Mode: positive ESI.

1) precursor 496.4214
284.1789:6 283.1755:42[C12H27O7+] 239.1492:2 195.1234:4 177.1126:15 134.0898:3 133.0864:57 90.0632:4 89.0599:100 87.0442:2 71.0859:2
Annotation: Ion C26H58NO7+, likely [M+NH4]+ of C26H54O7; structure open. Retention 7.5 min.
Structure candidates for C26H54O7 [M+NH4]+, most likely first: 3,6,9,12,15,18-Hexaoxadotriacontan-1-ol, CCCCCCCCCCCCCCOCCOCCOCCOCCOCCOCCO: 30%; CCCCCCCCCCCCC(C)OCCOCCOCCOCCOCCOCCO (in silico): 7%; none of these: 63%

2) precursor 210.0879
169.0807:7 168.0771:100[C7H10N3O2+ (loss of C2H2O)] 165.1138:6 164.0824:7[C8H10N3O+ (loss of CH2O2)] 163.0983:11 150.0665:27[C7H8N3O+ (loss of C2H4O2)] 139.1234:9 124.0873:6[C6H10N3+ (loss of C3H2O3)] 122.0717:6[C6H8N3+ (loss of C3H4O3)] 110.0716:8[C5H8N3+] 97.0762:5[C5H9N2+] 90.9768:37 59.0610:5[C2H7N2+] 58.0656:6[C3H8N+]
Annotation: Composition C9H12N3O3+; not identified further. Retention 7.6 min.

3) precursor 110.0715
110.0716:100[C5H8N3+ (precursor)] 97.0097:4 96.0558:1[C4H6N3+ (loss of CH2)] 94.0653:2 93.0449:4[C5H5N2+ (loss of NH3)] 88.0044:7 87.0042:3 83.0606:4[C4H7N2+ (loss of HCN)] 82.0655:2 82.0528:2 70.0655:16[C4H8N+ (loss of CN2)] 69.0451:28[C3H5N2+ (loss of C2H3N)] 68.0499:11[C4H6N+ (loss of CH2N2)] 56.0500:2[C3H6N+ (loss of C2H2N2)]
Annotation: Composition C5H8N3+; not identified further. Retention 7.6 min.

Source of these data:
Organism: Rattus norvegicus
Instrument: Q Exactive
Sex: female
Study: Nicotine Feeding Response Metabolomics
Keywords: nicotine, untargetted metabolomics
Repository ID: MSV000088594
